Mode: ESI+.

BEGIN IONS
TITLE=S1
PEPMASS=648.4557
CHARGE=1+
57.0705 14 C4H9+
67.0547 8 C5H7+
69.0703 12 C5H9+
71.0859 13 C5H11+
81.0701 16 C6H9+
83.0857 15 C6H11+
85.1014 9 C6H13+
95.0856 19 C7H11+
97.1012 12 C7H13+
109.1011 17 C8H13+
111.1167 8 C8H15+
121.1009 9 C9H13+
123.1166 12
135.1163 8 C10H15+
184.0725 8 C5H15NO4P+
211.2048 9 C14H27O+
223.2046 8 C15H27O+
507.4390 100 C32H59O4+
END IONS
Ion formula C34H67NO8P+; adduct and structure open. Confidence 1.00. It comes off at 1322 s.

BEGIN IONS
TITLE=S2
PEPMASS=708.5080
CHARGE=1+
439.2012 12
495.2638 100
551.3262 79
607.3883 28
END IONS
No confident match or formula. It comes off at 1276 s.

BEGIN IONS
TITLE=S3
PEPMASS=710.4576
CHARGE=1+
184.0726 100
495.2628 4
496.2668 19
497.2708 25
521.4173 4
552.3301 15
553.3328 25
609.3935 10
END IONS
No annotation. It comes off at 1256 s.

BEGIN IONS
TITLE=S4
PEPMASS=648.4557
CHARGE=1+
57.0704 16 C4H9+
67.0546 9 C5H7+
69.0702 15 C5H9+
71.0859 13 C5H11+
73.0287 10 C3H5O2+
81.0701 16 C6H9+
83.0857 13 C6H11+
85.1013 9 C6H13+
95.0856 22 C7H11+
97.1012 12 C7H13+
109.1011 19 C8H13+
111.1167 10 C8H15+
121.1008 11 C9H13+
123.1165 12
135.1162 10 C10H15+
211.2050 10 C14H27O+
223.2045 10 C15H27O+
507.4389 100 C32H59O4+
END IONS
Ion formula C34H67NO8P+; adduct and structure open. Confidence 1.00. It comes off at 1301 s.

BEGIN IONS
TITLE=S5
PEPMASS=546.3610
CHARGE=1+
57.0704 30 C4H9+
87.0442 53 C4H7O2+
89.0598 18 C4H9O2+
103.0389 100 C4H7O3+
121.0644 18 C8H9O+
131.0698 30 C6H11O3+
133.0853 13 C6H13O3+
135.0797 5 C9H11O+
147.0648 12 C6H11O4+
147.0797 6 C10H11O+
165.0904 22 C10H13O2+
175.0957 17 C8H15O4+
179.1058 8 C11H15O2+
184.0729 5
209.1166 7 C12H17O3+
233.1891 24 C16H25O+
277.2149 29 C18H29O2+
285.1677 10
END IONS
Ion C28H52NO9+, likely [M+NH4]+ of C28H48O9; structure open. Confidence 0.98. It comes off at 1225 s.
Possible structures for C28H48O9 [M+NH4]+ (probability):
- CC(C)(C)CC(C)(C)c1ccc(OCCOCCOCCOCCOCCOCCOCC(=O)O)cc1 (in silico) (0.22)
- CCCCCCCCc1ccc(OCCOCCOCCOCCOCCOCCOCC(=O)O)cc1 (0.06)
- something else (0.72)

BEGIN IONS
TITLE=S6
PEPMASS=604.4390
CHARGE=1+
57.0704 51 C4H9+
67.0546 7 C5H7+
69.0702 13 C5H9+
81.0701 11 C6H9+
83.0857 11 C6H11+
87.0442 15 C4H7O2+
89.0598 100
95.0856 14 C7H11+
121.0645 22 C8H9O+
133.0854 64
147.0798 11 C10H11O+
165.0902 23 C10H13O2+
177.1115 11
209.1159 9
233.1890 26 C16H25O+
234.1922 8
277.2149 43 C18H29O2+
278.2173 8
END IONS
Ion C32H62NO9+, likely [M+NH4]+ of C32H58O9; structure open. Likely class: Benzene and substituted derivatives. Confidence 0.94. It comes off at 1211 s.
Possible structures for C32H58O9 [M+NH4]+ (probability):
- CCOCCOCCOCCOCCOCCOCCOCCOCCOc1ccc(C(C)(C)CC(C)(C)C)cc1 (in silico) (0.18)
- something else (0.82)

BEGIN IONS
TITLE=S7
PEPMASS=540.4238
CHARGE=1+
76.0396 13 C2H6NO2+
81.0701 5 C6H9+
102.0911 5 C5H12NO+
123.1165 25
283.2621 16 C18H35O2+
340.3195 100 C21H42NO2+
366.3351 4 C23H44NO2+
540.4251 9 precursor
END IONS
Ion C31H58NO6+, likely [M+H]+ of C31H57NO6; structure open. Confidence 0.90. It comes off at 1312 s.
Possible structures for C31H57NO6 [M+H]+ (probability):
- CCCCCCCCCCCCCCCC(=O)OCCN1C(C)(C)CC(OC(=O)CCC(=O)O)CC1(C)C (in silico) (0.22)
- something else (0.78)

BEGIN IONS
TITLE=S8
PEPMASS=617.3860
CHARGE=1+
57.0704 39 C4H9+
59.0496 5 C3H7O+
87.0442 58 C4H7O2+
89.0598 24 C4H9O2+
103.0389 100 C4H7O3+
121.0645 18 C8H9O+
131.0697 14 C6H11O3+
133.0856 12 C6H13O3+
147.0647 7 C6H11O4+
147.0797 7 C10H11O+
165.0905 12 C10H13O2+
175.0956 5 C8H15O4+
233.1894 27 C16H25O+
277.2154 25 C18H29O2+
END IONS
Ion formula C32H57O11+; adduct and structure open. Confidence 0.99. It comes off at 1218 s.

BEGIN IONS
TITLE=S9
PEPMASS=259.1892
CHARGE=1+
57.0704 4
101.0597 45 C5H9O2+
111.0439 87 C6H7O2+
129.0542 100 C6H9O3+
147.0648 24 C6H11O4+
185.1167 24 C10H17O3+ (C4H10O lost)
END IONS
Level 2: dibutyladipate | C14H26O4 | [M+H]+ | CCCCOC(=O)CCCCC(=O)OCCCC. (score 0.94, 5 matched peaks). It comes off at 1266 s.

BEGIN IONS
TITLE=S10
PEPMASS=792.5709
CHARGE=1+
81.0701 22 C6H9+
83.0857 9 C6H11+
95.0856 37 C7H11+
97.1013 11 C7H13+
104.0704 8 C4H10NO2+
109.1011 12 C8H13+
111.1172 7 C8H15+
123.1172 8
130.1590 9 C8H20N+
135.1168 6 C10H15+
233.9821 6
247.2409 7 C18H31+
265.2518 21 C18H33O+
313.7680 6
339.2885 8 C21H39O3+
473.3895 5
603.5317 100 C39H71O4+
740.2545 8
END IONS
PG 36:2, C42H79O10P, [M+NH4]+; phosphatidylglycerol (or its isomer BMP) by its class-specific fragments. It comes off at 1250 s.

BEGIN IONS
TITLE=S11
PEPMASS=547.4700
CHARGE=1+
55.0548 26 C4H7+
57.0704 26 C4H9+
67.0547 56 C5H7+
69.0703 78 C5H9+
81.0701 100 C6H9+
83.0857 76 C6H11+
93.0699 27 C7H9+
95.0856 89 C7H11+
97.1013 60 C7H13+
107.0854 25 C8H11+
109.1011 43 C8H13+
121.1009 63 C9H13+
123.1166 31
135.1163 58 C10H15+
137.1318 21 C10H17+
149.1319 27 C11H17+
237.2204 20 C16H29O+
547.4688 31 precursor
END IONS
Ion C35H63O4+, likely [M+H-H2O]+ of C35H64O5; structure open. Confidence 0.95. It comes off at 1284 s.

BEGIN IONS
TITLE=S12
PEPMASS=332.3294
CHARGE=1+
58.0656 4 C3H8N+
91.0542 15 C7H7+
98.9841 4
240.2676 17 C16H34N+ (C7H8 lost)
332.3295 100 precursor
END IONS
Benzyl-dimethyl-tetradecylammonium, CCCCCCCCCCCCCC[N+](C)(C)Cc1ccccc1 or a close isomer (C23H42N, [M]+). Confidence 0.97. It comes off at 1275 s.
Possible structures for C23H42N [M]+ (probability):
- Benzyl-dimethyl-tetradecylammonium, CCCCCCCCCCCCCC[N+](C)(C)Cc1ccccc1 (0.97)
- something else (0.03)

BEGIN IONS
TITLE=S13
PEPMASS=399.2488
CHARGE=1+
55.0548 37 C4H7+
57.0704 100 C4H9+
59.0495 12 C3H7O+
83.0857 50 C6H11+
98.9844 18 H4O4P+
101.0960 80 C6H13O+
124.9996 8 C2H6O4P+
143.0099 28 C2H8O5P+
199.0722 96 C6H16O5P+
299.1591 7
END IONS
Neutral formula C18H39O7P ([M+H]+); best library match Tri(butoxyethyl)phosphate, SMILES CCCCOCCOP(=O)(OCCOCCCC)OCCOCCCC. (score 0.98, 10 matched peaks). It comes off at 1235 s.

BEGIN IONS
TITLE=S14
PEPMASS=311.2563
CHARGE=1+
55.0547 16 C4H7+
57.0341 22 C3H5O+
57.0705 25 C4H9+
67.0547 24 C5H7+
69.0703 59 C5H9+
71.0859 15 C5H11+
81.0702 39 C6H9+
83.0858 55 C6H11+
93.0700 16 C7H9+
95.0856 51 C7H11+
97.1012 38 C7H13+
107.0855 14 C8H11+
109.1009 21 C8H13+
111.1166 14 C8H15+
121.1009 37 C9H13+
135.1162 33 C10H15+
149.1313 18 C11H17+
311.2569 100 precursor
END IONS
Ion formula C19H35O3+; adduct and structure open. Confidence 1.00. It comes off at 1267 s.

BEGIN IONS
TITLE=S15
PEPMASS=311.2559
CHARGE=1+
55.0548 18 C4H7+
57.0340 25 C3H5O+
57.0704 19 C4H9+
67.0546 23 C5H7+
69.0703 53 C5H9+
71.0858 12 C5H11+
81.0701 48 C6H9+
83.0857 53 C6H11+
95.0856 40 C7H11+
97.0648 12 C6H9O+
97.1013 33 C7H13+
107.0854 17 C8H11+
109.1010 20 C8H13+
121.1009 33 C9H13+
123.1169 18
135.1162 34 C10H15+
149.1320 16 C11H17+
311.2568 100 precursor
END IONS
Ion formula C19H35O3+; adduct and structure open. Likely class: Glycerolipids. May be an in-source fragment. Confidence 1.00. It comes off at 1289 s.

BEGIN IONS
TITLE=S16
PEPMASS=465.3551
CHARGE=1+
55.0548 11 C4H7+
59.0496 4 C3H7O+
67.0547 50 C5H7+
69.0702 16 C5H9+
81.0701 22 C6H9+
83.0857 21 C6H11+
93.0701 4 C7H9+
95.0855 21 C7H11+
97.1011 12 C7H13+
109.1011 100 C8H13+
119.0850 9 C9H11+
121.1009 12 C9H13+
123.1167 5
135.1161 13 C10H15+
137.1323 5 C10H17+
155.1063 11 C9H15O2+
173.1163 16 C9H17O3+
465.3593 17 precursor
END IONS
Formula only (level 4): ion C28H49O5+; adduct uncertain. It comes off at 1207 s.

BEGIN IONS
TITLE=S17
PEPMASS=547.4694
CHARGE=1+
55.0548 25 C4H7+
57.0704 24 C4H9+
67.0546 65 C5H7+
69.0702 78 C5H9+
81.0701 100 C6H9+
83.0857 77 C6H11+
93.0699 29 C7H9+
95.0856 87 C7H11+
97.1012 67 C7H13+
107.0854 25 C8H11+
109.1010 45 C8H13+
111.1168 19 C8H15+
121.1009 63 C9H13+
123.1165 31
135.1163 60 C10H15+
137.1320 20 C10H17+
149.1318 25 C11H17+
547.4683 34 precursor
END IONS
Ion C35H63O4+, likely [M+H-H2O]+ of C35H64O5; structure open. Confidence 0.95. It comes off at 1263 s.

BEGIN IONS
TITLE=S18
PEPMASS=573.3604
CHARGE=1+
57.0705 37 C4H9+
59.0497 5 C3H7O+
87.0442 56 C4H7O2+
89.0598 28 C4H9O2+
103.0389 100 C4H7O3+
121.0643 19 C8H9O+
131.0699 18 C6H11O3+
133.0851 14 C6H13O3+
149.0960 4 C10H13O+
165.0904 14 C10H13O2+
175.0957 5 C8H15O4+
233.1897 17 C16H25O+
277.2140 24
END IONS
Ion formula C30H53O10+; adduct and structure open. Confidence 1.00. It comes off at 1220 s.

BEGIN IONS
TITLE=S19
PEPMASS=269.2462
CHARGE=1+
69.0702 75 C5H9+
81.0701 22 C6H9+
83.0857 41 C6H11+
85.0649 19 C5H9O+
95.0857 40 C7H11+
97.1011 28 C7H13+
107.0855 18 C8H11+
109.1010 100 C8H13+
111.1169 34 C8H15+
121.1012 21 C9H13+
123.1165 80
127.1111 28 C8H15O+
135.1166 21 C10H15+
137.1319 50 C10H17+
149.1318 29
163.1471 32
191.1787 34 C14H23+ (C3H10O2 lost)
233.2258 15 C17H29+ (2 H2O lost)
END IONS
Ion C17H33O2+, likely [M+H]+ of C17H32O2; structure open. Confidence 0.86. It comes off at 1261 s.
Possible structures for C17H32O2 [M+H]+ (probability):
- CC(O)CC1C(C)(O)CCC2C(C)(C)CCCC21C (0.16)
- something else (0.84)

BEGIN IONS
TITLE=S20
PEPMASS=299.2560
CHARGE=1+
57.0341 24 C3H5O+
57.0704 61 C4H9+
67.0546 20 C5H7+
69.0703 86 C5H9+
71.0495 32 C4H7O+
71.0859 20 C5H11+
81.0701 60 C6H9+
83.0857 90 C6H11+
85.0650 47 C5H9O+
95.0856 84 C7H11+
97.1012 100 C7H13+
109.1011 68 C8H13+
111.1167 53 C8H15+
121.1007 22 C9H13+
123.1165 46
137.1320 25 C10H17+
149.1318 19 C11H17+
235.2409 20 C17H31+ (CH2O2 + H2O lost)
END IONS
Ion formula C18H35O3+; adduct and structure open. Confidence 1.00. It comes off at 1336 s.

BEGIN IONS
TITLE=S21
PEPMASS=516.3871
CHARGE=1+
57.0704 41 C4H9+
87.0443 7 C4H7O2+
89.0598 100
90.0632 6
104.1069 19
121.0644 40 C8H9O+
133.0854 66
134.0889 6
147.0797 5 C10H11O+
165.0904 34 C10H13O2+
177.1115 17
209.1160 13 C12H17O3+
233.1891 21 C16H25O+
234.1914 10
277.2149 30 C18H29O2+
278.2184 7
359.2054 20 C18H31O7+
516.3872 29 precursor
END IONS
Ion C28H54NO7+, likely [M+NH4]+ of C28H50O7; structure open. Confidence 0.99. It comes off at 1222 s.
Possible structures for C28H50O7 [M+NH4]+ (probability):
- CCOCCOCCOCCOCCOCCOCCOc1ccc(C(C)(C)CC(C)(C)C)cc1 (in silico) (0.16)
- something else (0.84)

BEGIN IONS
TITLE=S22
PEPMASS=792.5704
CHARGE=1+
69.0337 9 C4H5O+
69.0700 9 C5H9+
81.0700 13 C6H9+
83.0856 11 C6H11+
95.0854 27 C7H11+
97.1011 10 C7H13+
109.1011 11 C8H13+
135.1168 6 C10H15+
156.8885 6
265.2518 26 C18H33O+
375.0824 6
445.3301 6
603.5327 100 C39H71O4+
746.6768 8
END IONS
[M+NH4]+ of PG 36:2, C42H79O10P (rule-based lipid annotation). Only the total of carbons and double bonds is known. It comes off at 1228 s.

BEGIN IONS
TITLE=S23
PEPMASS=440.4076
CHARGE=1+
57.0704 5 C4H9+
62.0605 12 C2H8NO+
71.0858 6 C5H11+
102.0914 5 C5H12NO+
283.2617 22
300.2883 22 C18H38NO2+
340.3194 100 C21H42NO2+
440.4082 69 precursor
END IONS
Ion C27H54NO3+, likely [M+H]+ of C27H53NO3; structure open. Confidence 0.95. It comes off at 1296 s.
Possible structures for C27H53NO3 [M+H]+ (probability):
- CCCCCCCCCCCCCCCC(=O)OCCN1C(C)(C)CC(O)CC1(C)C (in silico) (0.20)
- something else (0.80)

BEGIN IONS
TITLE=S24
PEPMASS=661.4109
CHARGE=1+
57.0704 35 C4H9+
87.0442 47 C4H7O2+
89.0598 28 C4H9O2+
103.0389 100 C4H7O3+
121.0642 13 C8H9O+
131.0696 10 C6H11O3+
133.0854 13 C6H13O3+
147.0648 7 C6H11O4+
147.0798 9 C10H11O+
165.0903 10 C10H13O2+
233.1888 20 C16H25O+
277.2149 23 C18H29O2+
520.4405 13
END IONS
Ion C34H61O12+, likely [M+H]+ of C34H60O12; structure open. Confidence 0.94. It comes off at 1213 s.
Possible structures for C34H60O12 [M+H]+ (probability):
- CC(C)(C)CC(C)(C)c1ccc(OCCOCCOCCOCCOCCOCCOCCOCCOCCOCC(=O)O)cc1 (in silico) (0.16)
- CCCCCCCCc1ccc(OCCOCCOCCOCCOCCOCCOCCOCCOCCOCC(=O)O)cc1 (0.15)
- something else (0.69)

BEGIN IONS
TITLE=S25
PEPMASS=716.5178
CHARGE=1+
57.0702 5 C4H9+
67.0546 6 C5H7+
67.9110 7
69.0703 7 C5H9+
81.0701 23 C6H9+
83.0857 19 C6H11+
95.0857 27 C7H11+
97.1013 8 C7H13+
109.1011 15 C8H13+
111.1164 8 C8H15+
121.1009 9 C9H13+
123.1163 5
135.1160 7 C10H15+
184.0725 20 C5H15NO4P+
251.2349 18
325.2701 5
375.2135 5 C15H36O8P+
575.5015 100 C37H67O4+
END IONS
Ion formula C39H75NO8P+; adduct and structure open. Confidence 1.00. It comes off at 1212 s.

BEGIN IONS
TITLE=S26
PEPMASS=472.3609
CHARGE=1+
57.0704 45 C4H9+
89.0598 100
90.0630 8
121.0645 56 C8H9O+
122.0680 11
133.0854 74
147.0798 9 C10H11O+
165.0903 65 C10H13O2+
166.0943 9
177.1117 14
209.1164 22 C12H17O3+
233.1891 17 C16H25O+
234.1930 10
271.1544 7 C14H23O5+
277.2154 21
278.2191 11
315.1785 65
427.3039 4 C24H43O6+ (C2H7N lost)
END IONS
Ion C26H50NO6+, likely [M+NH4]+ of C26H46O6; structure open. Confidence 0.99. It comes off at 1227 s.
Possible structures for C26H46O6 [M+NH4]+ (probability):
- CCOCCOCCOCCOCCOCCOc1ccc(C(C)(C)CC(C)(C)C)cc1 (0.50)
- something else (0.50)

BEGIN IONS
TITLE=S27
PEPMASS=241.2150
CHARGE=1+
57.0340 20 C3H5O+
57.0704 25 C4H9+
67.0547 16 C5H7+
71.0495 18 C4H7O+
81.0701 33 C6H9+
83.0859 17 C6H11+
85.0651 36 C5H9O+
85.1014 18 C6H13+
95.0855 39 C7H11+
97.1014 19 C7H13+
109.1012 33 C8H13+
113.0958 29 C7H13O+
121.1008 15 C9H13+
123.1163 24
135.1164 15
149.1317 18
205.1942 26 C15H25+ (2 H2O lost)
241.2153 100 precursor
END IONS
Ion formula C15H29O2+; adduct and structure open. Confidence 0.99. It comes off at 1243 s.

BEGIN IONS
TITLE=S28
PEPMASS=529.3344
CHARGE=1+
57.0704 36 C4H9+
87.0442 63 C4H7O2+
89.0598 24 C4H9O2+
103.0389 100 C4H7O3+
121.0644 25 C8H9O+
131.0697 22 C6H11O3+
133.0856 11 C6H13O3+
135.0800 12 C9H11O+
147.0646 9 C6H11O4+
147.0796 8 C10H11O+
165.0906 12 C10H13O2+
175.0954 7 C8H15O4+
179.1060 11 C11H15O2+
233.1886 26
277.1857 6
277.2155 18 C18H29O2+
END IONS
Ion formula C28H49O9+; adduct and structure open. Confidence 0.99. It comes off at 1225 s.

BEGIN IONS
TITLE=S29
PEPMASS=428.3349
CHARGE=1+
57.0705 52 C4H9+
89.0598 100
90.0630 14
121.0644 71 C8H9O+
122.0685 26
133.0854 62
134.0887 5
147.0804 8 C10H11O+
165.0903 71 C10H13O2+
166.0940 18
177.1114 8
209.1158 16
210.1196 4
233.1896 5 C16H25O+
234.1925 16
271.1528 88 C14H23O5+
277.2163 8
END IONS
Ion C24H46NO5+, likely [M+NH4]+ of C24H42O5; structure open. Confidence 0.99. It comes off at 1231 s.
Possible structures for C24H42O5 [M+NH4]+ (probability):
- CCOCCOCCOCCOCCOc1ccc(C(C)(C)CC(C)(C)C)cc1 (0.16)
- something else (0.84)

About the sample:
Organism or sample type: Roseibacterium elongatum
Instrument: Q Exactive Plus
Preparation in this study: Bacterial metabolite extracts analysed on a Q Exactive Plus LC-MS/MS.
This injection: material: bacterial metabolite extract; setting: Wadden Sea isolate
Title: microbeMASST submission MPI Bremen
Accession: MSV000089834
